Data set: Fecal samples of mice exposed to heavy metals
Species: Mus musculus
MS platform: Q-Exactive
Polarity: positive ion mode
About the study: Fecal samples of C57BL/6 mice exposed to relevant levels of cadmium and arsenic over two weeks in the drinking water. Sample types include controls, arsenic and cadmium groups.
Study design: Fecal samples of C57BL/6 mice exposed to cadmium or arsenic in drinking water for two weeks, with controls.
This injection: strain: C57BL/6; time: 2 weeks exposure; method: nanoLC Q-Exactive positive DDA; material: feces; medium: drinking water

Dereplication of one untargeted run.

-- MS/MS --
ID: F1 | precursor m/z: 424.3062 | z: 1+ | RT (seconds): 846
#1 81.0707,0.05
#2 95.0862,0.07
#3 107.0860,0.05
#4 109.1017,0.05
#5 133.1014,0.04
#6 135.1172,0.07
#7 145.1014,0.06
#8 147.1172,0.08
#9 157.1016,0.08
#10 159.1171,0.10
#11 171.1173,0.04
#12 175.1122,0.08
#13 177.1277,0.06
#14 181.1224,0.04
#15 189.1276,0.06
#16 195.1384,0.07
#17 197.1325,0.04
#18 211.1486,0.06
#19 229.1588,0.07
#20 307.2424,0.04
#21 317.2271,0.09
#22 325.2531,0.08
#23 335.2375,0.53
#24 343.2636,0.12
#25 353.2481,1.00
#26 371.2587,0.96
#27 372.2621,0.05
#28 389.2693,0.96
Composition C24H42NO5+; not identified further. Confidence 1.00.
Peak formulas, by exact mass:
  81.0707 = C6H9+
  95.0862 = C7H11+
  107.0860 = C8H11+
  109.1017 = C8H13+
  133.1014 = C10H13+
  135.1172 = C10H15+
  145.1014 = C11H13+
  147.1172 = C11H15+
  157.1016 = C12H13+
  159.1171 = C12H15+
  171.1173 = C13H15+
  175.1122 = C12H15O+
  177.1277 = C12H17O+
  181.1224 = C11H17O2+
  189.1276 = C13H17O+
  195.1384 = C12H19O2+
  197.1325 = C15H17+
  211.1486 = C16H19+
  229.1588 = C16H21O+
  307.2424 = C23H31+
  325.2531 = C23H33O+ loss of CH9NO4
  335.2375 = C24H31O+ loss of H11NO4
  343.2636 = C23H35O2+ loss of CH7NO3
  353.2481 = C24H33O2+ loss of H9NO3
  371.2587 = C24H35O3+ loss of 2 H2O + NH3
  389.2693 = C24H37O4+ loss of H2O + NH3

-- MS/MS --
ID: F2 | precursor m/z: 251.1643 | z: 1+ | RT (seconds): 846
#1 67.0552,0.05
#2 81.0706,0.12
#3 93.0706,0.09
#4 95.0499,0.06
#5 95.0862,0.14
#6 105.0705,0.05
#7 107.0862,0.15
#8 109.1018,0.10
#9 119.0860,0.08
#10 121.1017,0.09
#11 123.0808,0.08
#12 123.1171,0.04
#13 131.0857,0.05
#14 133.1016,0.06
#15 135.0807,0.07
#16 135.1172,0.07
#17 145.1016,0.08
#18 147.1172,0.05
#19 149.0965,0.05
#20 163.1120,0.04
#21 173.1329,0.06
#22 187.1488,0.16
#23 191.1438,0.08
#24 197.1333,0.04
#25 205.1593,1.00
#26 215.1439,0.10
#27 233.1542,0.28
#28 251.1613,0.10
Composition C15H23O3+; not identified further. Confidence 1.00.
Peak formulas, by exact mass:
  67.0552 = C5H7+
  81.0706 = C6H9+
  93.0706 = C7H9+
  95.0499 = C6H7O+
  95.0862 = C7H11+
  105.0705 = C8H9+
  107.0862 = C8H11+
  109.1018 = C8H13+
  119.0860 = C9H11+
  121.1017 = C9H13+
  123.0808 = C8H11O+
  123.1171 = C9H15+
  131.0857 = C10H11+
  133.1016 = C10H13+
  135.0807 = C9H11O+
  135.1172 = C10H15+
  145.1016 = C11H13+
  147.1172 = C11H15+
  149.0965 = C10H13O+
  163.1120 = C11H15O+ loss of C4H8O2
  173.1329 = C13H17+ loss of C2H6O3
  187.1488 = C14H19+ loss of CH2O2 + H2O
  191.1438 = C13H19O+ loss of C2H4O2
  197.1333 = C15H17+ loss of 3 H2O
  205.1593 = C14H21O+ loss of CH2O2
  215.1439 = C15H19O+ loss of 2 H2O
  233.1542 = C15H21O2+ loss of H2O

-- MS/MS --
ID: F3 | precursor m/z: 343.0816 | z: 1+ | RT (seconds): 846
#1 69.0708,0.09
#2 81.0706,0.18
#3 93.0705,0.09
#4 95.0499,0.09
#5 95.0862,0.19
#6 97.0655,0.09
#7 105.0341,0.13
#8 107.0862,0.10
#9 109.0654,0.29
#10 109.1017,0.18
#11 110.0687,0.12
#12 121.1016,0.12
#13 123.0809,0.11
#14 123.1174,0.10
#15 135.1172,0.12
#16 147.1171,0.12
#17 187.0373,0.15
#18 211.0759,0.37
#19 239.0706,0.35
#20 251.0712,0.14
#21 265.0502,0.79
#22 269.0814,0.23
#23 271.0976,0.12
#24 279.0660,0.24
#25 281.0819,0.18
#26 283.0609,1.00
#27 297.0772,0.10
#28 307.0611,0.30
C18H15O7+; most likely C18H14O7 as [M+H]+. No structure assigned. Confidence 0.94.
Peak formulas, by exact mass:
  81.0706 = C6H9+
  93.0705 = C7H9+
  95.0499 = C6H7O+
  97.0655 = C6H9O+
  105.0341 = C7H5O+
  109.0654 = C7H9O+
  211.0759 = C14H11O2+
  239.0706 = C15H11O3+
  251.0712 = C16H11O3+ loss of C2H4O4
  265.0502 = C16H9O4+ loss of C2H6O3
  269.0814 = C16H13O4+ loss of C2H2O3
  271.0976 = C16H15O4+ loss of C2O3
  279.0660 = C17H11O4+ loss of CH2O2 + H2O
  281.0819 = C17H13O4+ loss of CH2O3
  283.0609 = C16H11O5+ loss of C2H4O2
  297.0772 = C17H13O5+ loss of CH2O2
  307.0611 = C18H11O5+ loss of 2 H2O

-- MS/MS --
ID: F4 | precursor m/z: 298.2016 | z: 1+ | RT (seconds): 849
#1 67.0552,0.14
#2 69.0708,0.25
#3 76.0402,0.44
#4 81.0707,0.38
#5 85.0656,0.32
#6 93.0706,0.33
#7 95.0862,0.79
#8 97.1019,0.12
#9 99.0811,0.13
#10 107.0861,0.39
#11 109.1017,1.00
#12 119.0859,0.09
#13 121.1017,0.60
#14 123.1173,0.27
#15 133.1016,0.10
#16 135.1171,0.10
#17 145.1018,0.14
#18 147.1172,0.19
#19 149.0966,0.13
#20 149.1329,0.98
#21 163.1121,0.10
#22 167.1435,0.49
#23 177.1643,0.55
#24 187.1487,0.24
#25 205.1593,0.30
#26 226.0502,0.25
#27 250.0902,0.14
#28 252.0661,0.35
Composition C16H28NO4+; not identified further. Confidence 1.00.
Peak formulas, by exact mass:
  67.0552 = C5H7+
  69.0708 = C5H9+
  76.0402 = C2H6NO2+
  81.0707 = C6H9+
  85.0656 = C5H9O+
  93.0706 = C7H9+
  95.0862 = C7H11+
  97.1019 = C7H13+
  99.0811 = C6H11O+
  107.0861 = C8H11+
  109.1017 = C8H13+
  119.0859 = C9H11+
  121.1017 = C9H13+
  123.1173 = C9H15+
  133.1016 = C10H13+
  135.1171 = C10H15+
  145.1018 = C11H13+
  147.1172 = C11H15+
  149.0966 = C10H13O+
  149.1329 = C11H17+
  163.1121 = C11H15O+
  167.1435 = C11H19O+
  177.1643 = C13H21+
  187.1487 = C14H19+
  205.1593 = C14H21O+ loss of C2H7NO3

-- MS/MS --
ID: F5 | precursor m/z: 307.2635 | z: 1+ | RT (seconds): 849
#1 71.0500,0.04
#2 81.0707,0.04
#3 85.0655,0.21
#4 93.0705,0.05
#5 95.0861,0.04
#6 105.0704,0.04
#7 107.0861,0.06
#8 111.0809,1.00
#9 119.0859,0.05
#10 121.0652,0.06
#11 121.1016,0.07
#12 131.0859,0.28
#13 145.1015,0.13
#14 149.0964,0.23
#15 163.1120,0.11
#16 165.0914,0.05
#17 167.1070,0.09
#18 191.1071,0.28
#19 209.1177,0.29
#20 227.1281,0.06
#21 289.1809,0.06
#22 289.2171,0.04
Composition C20H35O2+; not identified further. Confidence 0.96.
Peak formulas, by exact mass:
  71.0500 = C4H7O+
  81.0707 = C6H9+
  85.0655 = C5H9O+
  93.0705 = C7H9+
  95.0861 = C7H11+
  105.0704 = C8H9+
  107.0861 = C8H11+
  111.0809 = C7H11O+
  119.0859 = C9H11+
  121.0652 = C8H9O+
  121.1016 = C9H13+
  131.0859 = C10H11+
  145.1015 = C11H13+
  149.0964 = C10H13O+
  163.1120 = C11H15O+
  165.0914 = C10H13O2+
  167.1070 = C10H15O2+

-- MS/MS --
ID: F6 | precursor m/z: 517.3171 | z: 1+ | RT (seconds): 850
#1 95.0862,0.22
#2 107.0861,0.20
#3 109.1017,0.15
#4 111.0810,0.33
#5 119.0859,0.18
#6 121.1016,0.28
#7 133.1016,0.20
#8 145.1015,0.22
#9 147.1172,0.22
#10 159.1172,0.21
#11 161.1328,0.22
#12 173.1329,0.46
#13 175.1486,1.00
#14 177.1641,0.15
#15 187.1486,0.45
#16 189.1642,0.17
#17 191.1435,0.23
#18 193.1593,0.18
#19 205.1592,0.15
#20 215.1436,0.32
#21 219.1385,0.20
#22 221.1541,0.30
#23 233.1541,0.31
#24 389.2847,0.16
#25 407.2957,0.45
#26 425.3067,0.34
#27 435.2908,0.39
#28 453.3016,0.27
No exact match. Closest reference: ilexgeninA, CC1CCC2(C(=O)O)CCC3(C)C(=CCC4C5(C)CCC(O)C(C)(C(=O)O)C5CCC43C)C2C1(C)O ([M+H]+ 503.3367), shifted by +13.9793 (+O -H2). Ion C30H45O7+, neutral C30H44O7. Treat the relationship as a lead only.
Peak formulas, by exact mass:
  95.0862 = C7H11+
  107.0861 = C8H11+
  109.1017 = C8H13+
  119.0859 = C9H11+
  121.1016 = C9H13+
  133.1016 = C10H13+
  145.1015 = C11H13+
  147.1172 = C11H15+
  159.1172 = C12H15+
  161.1328 = C12H17+
  173.1329 = C13H17+
  175.1486 = C13H19+
  177.1641 = C13H21+
  187.1486 = C14H19+
  189.1642 = C14H21+
  191.1435 = C13H19O+
  193.1593 = C13H21O+
  215.1436 = C15H19O+
  219.1385 = C14H19O2+
  221.1541 = C14H21O2+
  233.1541 = C15H21O2+
  407.2957 = C28H39O2+
  435.2908 = C29H39O3+ loss of CH6O4
  453.3016 = C29H41O4+ loss of CH2O2 + H2O

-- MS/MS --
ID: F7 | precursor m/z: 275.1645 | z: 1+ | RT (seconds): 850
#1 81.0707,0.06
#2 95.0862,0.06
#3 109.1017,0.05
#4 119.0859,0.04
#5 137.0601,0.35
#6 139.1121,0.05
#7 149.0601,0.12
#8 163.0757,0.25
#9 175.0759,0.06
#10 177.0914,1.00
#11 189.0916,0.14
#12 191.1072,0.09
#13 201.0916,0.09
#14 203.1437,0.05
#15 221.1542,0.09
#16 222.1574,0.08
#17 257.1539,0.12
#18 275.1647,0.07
Composition C17H23O3+; not identified further. Confidence 1.00.
Peak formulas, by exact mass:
  81.0707 = C6H9+
  95.0862 = C7H11+
  109.1017 = C8H13+
  119.0859 = C9H11+
  137.0601 = C8H9O2+
  139.1121 = C9H15O+
  149.0601 = C9H9O2+
  163.0757 = C10H11O2+
  175.0759 = C11H11O2+
  177.0914 = C11H13O2+ loss of C6H10O
  189.0916 = C12H13O2+ loss of C5H10O
  191.1072 = C12H15O2+ loss of C5H8O
  201.0916 = C13H13O2+ loss of C4H10O
  203.1437 = C14H19O+ loss of C3H4O2
  221.1542 = C14H21O2+ loss of C3H2O
  257.1539 = C17H21O2+ loss of H2O
  275.1647 = C17H23O3+ precursor

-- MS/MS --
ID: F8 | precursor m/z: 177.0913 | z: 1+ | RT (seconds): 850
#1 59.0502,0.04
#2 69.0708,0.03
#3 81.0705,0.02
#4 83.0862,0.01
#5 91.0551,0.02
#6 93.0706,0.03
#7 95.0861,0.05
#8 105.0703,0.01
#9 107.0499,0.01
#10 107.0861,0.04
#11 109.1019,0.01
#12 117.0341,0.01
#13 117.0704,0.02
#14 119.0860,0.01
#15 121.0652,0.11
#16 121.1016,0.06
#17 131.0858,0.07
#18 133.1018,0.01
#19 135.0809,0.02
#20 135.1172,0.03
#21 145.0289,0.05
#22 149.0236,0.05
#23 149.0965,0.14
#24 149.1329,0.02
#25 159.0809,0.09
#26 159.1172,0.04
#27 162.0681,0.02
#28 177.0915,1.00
Composition C11H13O2+; not identified further. Confidence 0.99.
Peak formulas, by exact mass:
  59.0502 = C3H7O+
  69.0708 = C5H9+
  81.0705 = C6H9+ loss of C5H4O2
  91.0551 = C7H7+ loss of C4H6O2
  93.0706 = C7H9+ loss of C4H4O2
  95.0861 = C7H11+ loss of C4H2O2
  105.0703 = C8H9+ loss of C3H4O2
  107.0499 = C7H7O+ loss of C4H6O
  107.0861 = C8H11+ loss of C3H2O2
  117.0341 = C8H5O+ loss of C3H8O
  117.0704 = C9H9+ loss of C2H4O2
  119.0860 = C9H11+ loss of C2H2O2
  121.0652 = C8H9O+ loss of C3H4O
  121.1016 = C9H13+ loss of C2O2
  131.0858 = C10H11+ loss of CH2O2
  133.1018 = C10H13+ loss of CO2
  135.0809 = C9H11O+ loss of C2H2O
  149.0965 = C10H13O+ loss of CO
  159.0809 = C11H11O+ loss of H2O
  162.0681 = C10H10O2+•
  177.0915 = C11H13O2+ precursor

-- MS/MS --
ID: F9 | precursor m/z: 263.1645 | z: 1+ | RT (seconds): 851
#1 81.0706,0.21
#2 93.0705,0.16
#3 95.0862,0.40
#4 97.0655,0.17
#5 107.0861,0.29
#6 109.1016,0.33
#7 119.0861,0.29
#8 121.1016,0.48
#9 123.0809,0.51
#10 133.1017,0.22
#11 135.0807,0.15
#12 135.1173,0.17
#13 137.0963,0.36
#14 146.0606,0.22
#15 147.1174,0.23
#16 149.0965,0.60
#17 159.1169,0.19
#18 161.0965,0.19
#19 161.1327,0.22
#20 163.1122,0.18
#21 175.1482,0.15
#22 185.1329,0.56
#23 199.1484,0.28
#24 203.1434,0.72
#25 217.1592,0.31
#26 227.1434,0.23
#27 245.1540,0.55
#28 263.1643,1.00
Composition C16H23O3+; not identified further. Confidence 1.00.
Peak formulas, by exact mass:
  81.0706 = C6H9+
  93.0705 = C7H9+
  95.0862 = C7H11+
  97.0655 = C6H9O+
  107.0861 = C8H11+
  109.1016 = C8H13+
  119.0861 = C9H11+
  121.1016 = C9H13+
  123.0809 = C8H11O+
  133.1017 = C10H13+
  135.0807 = C9H11O+
  135.1173 = C10H15+
  137.0963 = C9H13O+
  147.1174 = C11H15+
  149.0965 = C10H13O+
  159.1169 = C12H15+
  161.0965 = C11H13O+
  161.1327 = C12H17+
  163.1122 = C11H15O+
  175.1482 = C13H19+ loss of C3H4O3
  185.1329 = C14H17+ loss of C2H6O3
  199.1484 = C15H19+ loss of CH2O2 + H2O
  203.1434 = C14H19O+ loss of C2H4O2
  217.1592 = C15H21O+ loss of CH2O2
  227.1434 = C16H19O+ loss of 2 H2O
  245.1540 = C16H21O2+ loss of H2O
  263.1643 = C16H23O3+ precursor

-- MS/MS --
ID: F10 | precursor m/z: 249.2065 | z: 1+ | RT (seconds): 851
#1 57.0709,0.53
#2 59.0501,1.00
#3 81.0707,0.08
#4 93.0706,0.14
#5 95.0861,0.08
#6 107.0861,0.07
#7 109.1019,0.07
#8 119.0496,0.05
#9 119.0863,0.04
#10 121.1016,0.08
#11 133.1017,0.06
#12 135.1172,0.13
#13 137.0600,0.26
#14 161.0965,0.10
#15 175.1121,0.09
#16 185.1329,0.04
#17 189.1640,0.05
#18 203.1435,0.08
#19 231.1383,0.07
C13H29O4+; most likely C13H28O4 as [M+H]+. No structure assigned. Confidence 0.99.
Peak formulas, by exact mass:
  57.0709 = C4H9+
  59.0501 = C3H7O+
  81.0707 = C6H9+
  93.0706 = C7H9+
  95.0861 = C7H11+
  107.0861 = C8H11+
  109.1019 = C8H13+
  119.0863 = C9H11+
  121.1016 = C9H13+
  133.1017 = C10H13+
  135.1172 = C10H15+

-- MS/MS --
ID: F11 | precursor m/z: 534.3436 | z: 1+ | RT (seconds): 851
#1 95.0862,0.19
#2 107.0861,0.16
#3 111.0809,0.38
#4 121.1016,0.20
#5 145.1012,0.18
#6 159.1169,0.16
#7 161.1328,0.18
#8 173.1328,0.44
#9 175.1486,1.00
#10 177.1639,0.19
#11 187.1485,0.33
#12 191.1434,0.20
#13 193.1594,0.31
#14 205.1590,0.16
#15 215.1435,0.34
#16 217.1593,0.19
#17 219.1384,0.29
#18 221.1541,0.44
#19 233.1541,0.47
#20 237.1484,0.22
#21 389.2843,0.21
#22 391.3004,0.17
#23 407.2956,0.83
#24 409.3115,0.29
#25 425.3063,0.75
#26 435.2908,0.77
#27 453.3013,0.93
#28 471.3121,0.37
C30H48NO7+; most likely C30H44O7 as [M+NH4]+. No structure assigned. Confidence 0.97.
Peak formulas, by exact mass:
  95.0862 = C7H11+
  107.0861 = C8H11+
  111.0809 = C7H11O+
  121.1016 = C9H13+
  145.1012 = C11H13+
  159.1169 = C12H15+
  161.1328 = C12H17+
  173.1328 = C13H17+
  175.1486 = C13H19+
  177.1639 = C13H21+
  187.1485 = C14H19+
  191.1434 = C13H19O+
  193.1594 = C13H21O+
  205.1590 = C14H21O+
  215.1435 = C15H19O+
  217.1593 = C15H21O+
  219.1384 = C14H19O2+
  221.1541 = C14H21O2+
  233.1541 = C15H21O2+
  389.2843 = C28H37O+
  391.3004 = C28H39O+
  407.2956 = C28H39O2+
  409.3115 = C28H41O2+
  425.3063 = C28H41O3+
  435.2908 = C29H39O3+ loss of CH9NO4
  453.3013 = C29H41O4+ loss of CH7NO3
  471.3121 = C29H43O5+ loss of CH5NO2

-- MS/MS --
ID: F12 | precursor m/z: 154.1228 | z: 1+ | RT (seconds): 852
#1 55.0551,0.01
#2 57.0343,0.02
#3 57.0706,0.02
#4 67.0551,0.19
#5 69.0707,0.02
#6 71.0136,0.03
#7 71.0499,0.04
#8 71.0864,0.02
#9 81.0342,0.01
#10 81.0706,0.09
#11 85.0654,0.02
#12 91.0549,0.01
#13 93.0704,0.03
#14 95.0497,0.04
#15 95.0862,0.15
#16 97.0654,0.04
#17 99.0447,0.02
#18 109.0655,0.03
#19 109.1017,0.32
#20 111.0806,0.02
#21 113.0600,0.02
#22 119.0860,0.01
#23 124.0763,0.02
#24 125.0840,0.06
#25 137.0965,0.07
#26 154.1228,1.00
Composition C9H16NO+; not identified further. Confidence 0.99.
Peak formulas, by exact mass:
  55.0551 = C4H7+ loss of C5H9NO
  57.0343 = C3H5O+ loss of C6H11N
  57.0706 = C4H9+ loss of C5H7NO
  67.0551 = C5H7+ loss of C4H9NO
  69.0707 = C5H9+ loss of C4H7NO
  71.0499 = C4H7O+ loss of C5H9N
  71.0864 = C5H11+ loss of C4H5NO
  81.0342 = C5H5O+ loss of C4H11N
  81.0706 = C6H9+ loss of C3H7NO
  85.0654 = C5H9O+ loss of C4H7N
  91.0549 = C7H7+ loss of C2H9NO
  93.0704 = C7H9+ loss of C2H7NO
  95.0497 = C6H7O+ loss of C3H9N
  95.0862 = C7H11+ loss of C2H5NO
  97.0654 = C6H9O+ loss of C3H7N
  109.0655 = C7H9O+ loss of C2H7N
  109.1017 = C8H13+ loss of CH3NO
  111.0806 = C7H11O+ loss of C2H5N
  119.0860 = C9H11+ loss of H2O + NH3
  124.0763 = C7H10NO+ loss of C2H6
  137.0965 = C9H13O+ loss of NH3
  154.1228 = C9H16NO+ precursor

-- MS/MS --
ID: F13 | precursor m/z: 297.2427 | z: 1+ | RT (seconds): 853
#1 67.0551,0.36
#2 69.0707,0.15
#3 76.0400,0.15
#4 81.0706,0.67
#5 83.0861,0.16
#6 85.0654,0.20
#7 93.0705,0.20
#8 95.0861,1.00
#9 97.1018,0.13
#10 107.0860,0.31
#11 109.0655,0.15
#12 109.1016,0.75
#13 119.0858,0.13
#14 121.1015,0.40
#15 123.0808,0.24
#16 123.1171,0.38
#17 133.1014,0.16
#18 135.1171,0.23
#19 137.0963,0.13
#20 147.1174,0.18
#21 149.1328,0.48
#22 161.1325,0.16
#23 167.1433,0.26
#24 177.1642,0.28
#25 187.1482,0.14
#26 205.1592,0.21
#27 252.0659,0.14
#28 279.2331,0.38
Composition C18H33O3+; not identified further. Confidence 1.00.
Peak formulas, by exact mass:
  67.0551 = C5H7+
  69.0707 = C5H9+
  81.0706 = C6H9+
  83.0861 = C6H11+
  85.0654 = C5H9O+
  93.0705 = C7H9+
  95.0861 = C7H11+
  97.1018 = C7H13+
  107.0860 = C8H11+
  109.0655 = C7H9O+
  109.1016 = C8H13+
  119.0858 = C9H11+
  121.1015 = C9H13+
  123.0808 = C8H11O+
  123.1171 = C9H15+
  133.1014 = C10H13+
  135.1171 = C10H15+
  137.0963 = C9H13O+
  147.1174 = C11H15+
  149.1328 = C11H17+
  161.1325 = C12H17+
  167.1433 = C11H19O+
  177.1642 = C13H21+
  279.2331 = C18H31O2+ loss of H2O

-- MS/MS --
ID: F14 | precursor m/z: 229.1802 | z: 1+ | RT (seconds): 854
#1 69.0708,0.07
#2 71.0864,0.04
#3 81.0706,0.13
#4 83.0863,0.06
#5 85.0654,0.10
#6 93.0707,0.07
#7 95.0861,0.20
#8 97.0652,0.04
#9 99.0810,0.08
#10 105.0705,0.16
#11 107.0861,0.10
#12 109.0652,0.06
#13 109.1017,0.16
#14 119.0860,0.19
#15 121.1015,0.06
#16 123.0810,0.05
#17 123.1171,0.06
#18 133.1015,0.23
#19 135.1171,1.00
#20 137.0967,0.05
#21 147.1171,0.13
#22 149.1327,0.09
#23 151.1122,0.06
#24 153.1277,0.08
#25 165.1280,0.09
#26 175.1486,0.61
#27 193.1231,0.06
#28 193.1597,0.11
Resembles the [M+H]+ spectrum of 12-Hydroxy lauric acid (O=C(O)CCCCCCCCCCCO, m/z 217.1798); the precursor differs by +C. Ion C13H25O3+, neutral C13H24O3. Treat the relationship as a lead only.
Peak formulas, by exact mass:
  69.0708 = C5H9+
  71.0864 = C5H11+
  81.0706 = C6H9+
  83.0863 = C6H11+
  85.0654 = C5H9O+
  93.0707 = C7H9+
  95.0861 = C7H11+
  97.0652 = C6H9O+
  99.0810 = C6H11O+
  105.0705 = C8H9+
  107.0861 = C8H11+
  109.0652 = C7H9O+
  109.1017 = C8H13+
  119.0860 = C9H11+
  121.1015 = C9H13+
  123.0810 = C8H11O+
  123.1171 = C9H15+
  133.1015 = C10H13+ loss of C3H12O3
  135.1171 = C10H15+ loss of C3H10O3
  147.1171 = C11H15+ loss of C2H10O3
  151.1122 = C10H15O+ loss of C3H10O2
  175.1486 = C13H19+ loss of 3 H2O
  193.1597 = C13H21O+ loss of 2 H2O

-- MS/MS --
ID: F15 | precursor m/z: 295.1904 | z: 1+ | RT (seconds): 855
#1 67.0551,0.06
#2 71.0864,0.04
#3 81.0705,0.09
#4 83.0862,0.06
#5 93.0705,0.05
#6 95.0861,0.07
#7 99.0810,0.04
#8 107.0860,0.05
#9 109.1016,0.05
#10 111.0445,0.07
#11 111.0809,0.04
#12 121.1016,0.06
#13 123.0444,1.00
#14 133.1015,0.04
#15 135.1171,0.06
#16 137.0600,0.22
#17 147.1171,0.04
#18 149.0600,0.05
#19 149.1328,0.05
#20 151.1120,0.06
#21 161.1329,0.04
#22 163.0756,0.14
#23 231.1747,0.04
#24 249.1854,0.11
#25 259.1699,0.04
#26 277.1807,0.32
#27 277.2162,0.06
C17H27O4+; most likely C17H26O4 as [M+H]+. No structure assigned. Confidence 0.89.
Peak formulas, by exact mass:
  67.0551 = C5H7+
  71.0864 = C5H11+
  81.0705 = C6H9+
  83.0862 = C6H11+
  93.0705 = C7H9+
  95.0861 = C7H11+
  99.0810 = C6H11O+
  107.0860 = C8H11+
  109.1016 = C8H13+
  111.0445 = C6H7O2+
  111.0809 = C7H11O+
  121.1016 = C9H13+
  123.0444 = C7H7O2+
  133.1015 = C10H13+
  135.1171 = C10H15+
  137.0600 = C8H9O2+
  147.1171 = C11H15+
  149.0600 = C9H9O2+
  149.1328 = C11H17+
  151.1120 = C10H15O+
  161.1329 = C12H17+
  163.0756 = C10H11O2+
  231.1747 = C16H23O+ loss of CH2O2 + H2O
  249.1854 = C16H25O2+ loss of CH2O2
  259.1699 = C17H23O2+ loss of 2 H2O
  277.1807 = C17H25O3+ loss of H2O
Candidates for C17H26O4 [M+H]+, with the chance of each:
  O=C(O)CCCCCCCCCCc1cc(O)cc(O)c1 (in silico) 0.17
  11-(3,4-dihydroxyphenyl)undecanoic acid, O=C(O)CCCCCCCCCCc1ccc(O)c(O)c1 0.08
  something else 0.75

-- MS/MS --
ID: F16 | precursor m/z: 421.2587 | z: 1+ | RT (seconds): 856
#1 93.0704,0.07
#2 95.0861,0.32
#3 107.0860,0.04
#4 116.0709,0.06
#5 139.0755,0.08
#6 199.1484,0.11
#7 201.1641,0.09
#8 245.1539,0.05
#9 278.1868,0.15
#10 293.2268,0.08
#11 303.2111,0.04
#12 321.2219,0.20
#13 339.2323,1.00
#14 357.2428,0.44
C24H37O6+; most likely C24H36O6 as [M+H]+. No structure assigned. Confidence 0.88.
Peak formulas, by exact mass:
  93.0704 = C7H9+
  95.0861 = C7H11+
  107.0860 = C8H11+
  139.0755 = C8H11O2+
  199.1484 = C15H19+
  201.1641 = C15H21+
  245.1539 = C16H21O2+
  293.2268 = C22H29+
  303.2111 = C23H27+
  321.2219 = C23H29O+
  339.2323 = C23H31O2+ loss of CH6O4
  357.2428 = C23H33O3+ loss of CH2O2 + H2O

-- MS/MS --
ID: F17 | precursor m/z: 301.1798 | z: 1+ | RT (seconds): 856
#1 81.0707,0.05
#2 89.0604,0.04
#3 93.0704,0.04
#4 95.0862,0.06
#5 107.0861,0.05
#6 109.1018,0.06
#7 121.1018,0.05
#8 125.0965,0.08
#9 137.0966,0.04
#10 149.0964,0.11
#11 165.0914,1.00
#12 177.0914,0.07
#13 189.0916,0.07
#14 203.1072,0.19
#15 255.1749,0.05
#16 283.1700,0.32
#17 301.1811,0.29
Composition C19H25O3+; not identified further. Confidence 0.96.
Peak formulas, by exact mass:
  81.0707 = C6H9+
  93.0704 = C7H9+
  95.0862 = C7H11+
  107.0861 = C8H11+
  109.1018 = C8H13+
  121.1018 = C9H13+
  125.0965 = C8H13O+
  137.0966 = C9H13O+
  149.0964 = C10H13O+
  165.0914 = C10H13O2+
  177.0914 = C11H13O2+
  189.0916 = C12H13O2+
  203.1072 = C13H15O2+ loss of C6H10O
  255.1749 = C18H23O+ loss of CH2O2
  283.1700 = C19H23O2+ loss of H2O
  301.1811 = C19H25O3+ precursor

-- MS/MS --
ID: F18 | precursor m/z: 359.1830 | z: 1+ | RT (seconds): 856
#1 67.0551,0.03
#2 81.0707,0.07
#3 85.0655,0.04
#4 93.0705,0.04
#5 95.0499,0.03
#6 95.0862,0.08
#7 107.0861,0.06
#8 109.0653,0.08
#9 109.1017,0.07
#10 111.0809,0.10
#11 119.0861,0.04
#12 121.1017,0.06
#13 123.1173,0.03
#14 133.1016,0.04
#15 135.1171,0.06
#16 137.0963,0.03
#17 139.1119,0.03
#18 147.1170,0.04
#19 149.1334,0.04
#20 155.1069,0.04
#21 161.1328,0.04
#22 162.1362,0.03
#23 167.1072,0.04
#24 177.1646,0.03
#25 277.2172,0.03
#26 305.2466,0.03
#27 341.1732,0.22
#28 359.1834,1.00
C19H28NaO5+; most likely C19H28O5 as [M+Na]+. No structure assigned. Confidence 0.92.
Peak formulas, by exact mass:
  67.0551 = C5H7+
  81.0707 = C6H9+
  85.0655 = C5H9O+
  93.0705 = C7H9+
  95.0499 = C6H7O+
  95.0862 = C7H11+
  107.0861 = C8H11+
  109.0653 = C7H9O+
  109.1017 = C8H13+
  111.0809 = C7H11O+
  119.0861 = C9H11+
  121.1017 = C9H13+
  123.1173 = C9H15+
  133.1016 = C10H13+
  135.1171 = C10H15+
  137.0963 = C9H13O+
  139.1119 = C9H15O+
  147.1170 = C11H15+
  149.1334 = C11H17+
  155.1069 = C9H15O2+
  161.1328 = C12H17+
  167.1072 = C10H15O2+
  177.1646 = C13H21+
  341.1732 = C19H26NaO4+ loss of H2O
  359.1834 = C19H28NaO5+ precursor

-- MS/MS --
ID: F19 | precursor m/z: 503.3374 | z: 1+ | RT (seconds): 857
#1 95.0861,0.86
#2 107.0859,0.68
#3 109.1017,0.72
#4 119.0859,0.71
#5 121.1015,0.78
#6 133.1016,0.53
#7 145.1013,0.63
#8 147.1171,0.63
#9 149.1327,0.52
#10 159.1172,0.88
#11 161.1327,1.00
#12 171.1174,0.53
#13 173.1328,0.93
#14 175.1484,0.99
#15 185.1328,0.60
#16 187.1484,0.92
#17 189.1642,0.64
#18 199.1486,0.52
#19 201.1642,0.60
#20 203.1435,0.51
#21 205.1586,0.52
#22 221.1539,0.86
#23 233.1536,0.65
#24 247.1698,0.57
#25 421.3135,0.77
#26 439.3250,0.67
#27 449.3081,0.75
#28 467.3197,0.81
Level 3: C30H46O6 | [M+H]+ | ilexgeninA or isomer | CC1CCC2(C(=O)O)CCC3(C)C(=CCC4C5(C)CCC(O)C(C)(C(=O)O)C5CCC43C)C2C1(C)O.
Peak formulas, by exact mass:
  95.0861 = C7H11+
  107.0859 = C8H11+
  109.1017 = C8H13+
  119.0859 = C9H11+
  121.1015 = C9H13+
  133.1016 = C10H13+
  145.1013 = C11H13+
  147.1171 = C11H15+
  149.1327 = C11H17+
  159.1172 = C12H15+
  161.1327 = C12H17+
  171.1174 = C13H15+
  173.1328 = C13H17+
  175.1484 = C13H19+
  185.1328 = C14H17+
  187.1484 = C14H19+
  189.1642 = C14H21+
  199.1486 = C15H19+
  201.1642 = C15H21+
  221.1539 = C14H21O2+
  247.1698 = C16H23O2+
  421.3135 = C29H41O2+ loss of CH6O4
  439.3250 = C29H43O3+ loss of CH2O2 + H2O
  467.3197 = C30H43O4+ loss of 2 H2O

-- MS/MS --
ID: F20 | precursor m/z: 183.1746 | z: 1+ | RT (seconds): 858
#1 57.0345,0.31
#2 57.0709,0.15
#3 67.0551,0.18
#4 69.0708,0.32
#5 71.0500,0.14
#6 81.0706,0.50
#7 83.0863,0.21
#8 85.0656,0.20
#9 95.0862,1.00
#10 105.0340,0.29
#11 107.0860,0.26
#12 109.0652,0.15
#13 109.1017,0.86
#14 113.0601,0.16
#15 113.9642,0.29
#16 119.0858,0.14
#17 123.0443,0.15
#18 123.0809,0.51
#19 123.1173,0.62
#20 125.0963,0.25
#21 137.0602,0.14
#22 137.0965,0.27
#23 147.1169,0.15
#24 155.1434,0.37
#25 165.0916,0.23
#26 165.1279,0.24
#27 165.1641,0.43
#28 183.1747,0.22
C12H23O+; most likely C12H22O as [M+H]+. No structure assigned. Confidence 0.96.
Peak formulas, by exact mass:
  57.0345 = C3H5O+
  57.0709 = C4H9+
  67.0551 = C5H7+
  69.0708 = C5H9+
  71.0500 = C4H7O+
  81.0706 = C6H9+
  83.0863 = C6H11+
  85.0656 = C5H9O+ loss of C7H14
  95.0862 = C7H11+ loss of C5H12O
  109.1017 = C8H13+ loss of C4H10O
  123.1173 = C9H15+ loss of C3H8O
  125.0963 = C8H13O+ loss of C4H10
  155.1434 = C10H19O+ loss of C2H4
  165.1641 = C12H21+ loss of H2O
  183.1747 = C12H23O+ precursor

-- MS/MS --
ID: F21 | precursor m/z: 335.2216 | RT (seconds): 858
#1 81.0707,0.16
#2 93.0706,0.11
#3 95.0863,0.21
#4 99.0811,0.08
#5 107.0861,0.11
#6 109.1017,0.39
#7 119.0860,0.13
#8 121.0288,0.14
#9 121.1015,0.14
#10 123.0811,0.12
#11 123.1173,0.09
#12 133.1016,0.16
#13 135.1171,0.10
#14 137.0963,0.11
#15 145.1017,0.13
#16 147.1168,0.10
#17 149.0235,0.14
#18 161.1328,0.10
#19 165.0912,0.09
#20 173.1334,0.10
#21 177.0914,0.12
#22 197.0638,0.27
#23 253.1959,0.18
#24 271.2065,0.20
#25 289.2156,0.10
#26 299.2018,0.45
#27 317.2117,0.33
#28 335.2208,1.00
Unassigned.

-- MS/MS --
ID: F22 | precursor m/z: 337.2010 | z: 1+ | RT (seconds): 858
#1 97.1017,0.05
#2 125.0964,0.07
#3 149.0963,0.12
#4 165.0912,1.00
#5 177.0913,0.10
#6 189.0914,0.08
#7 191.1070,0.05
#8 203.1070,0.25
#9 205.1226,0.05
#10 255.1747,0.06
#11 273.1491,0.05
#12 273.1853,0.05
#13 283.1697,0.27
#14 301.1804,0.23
Composition C19H29O5+; not identified further. Confidence 0.99.
Peak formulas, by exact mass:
  97.1017 = C7H13+
  125.0964 = C8H13O+
  149.0963 = C10H13O+
  165.0912 = C10H13O2+
  177.0913 = C11H13O2+
  189.0914 = C12H13O2+
  191.1070 = C12H15O2+
  203.1070 = C13H15O2+
  205.1226 = C13H17O2+
  255.1747 = C18H23O+ loss of CH6O4
  273.1491 = C17H21O3+ loss of C2H8O2
  273.1853 = C18H25O2+ loss of CH2O2 + H2O
  283.1697 = C19H23O2+ loss of 3 H2O
  301.1804 = C19H25O3+ loss of 2 H2O
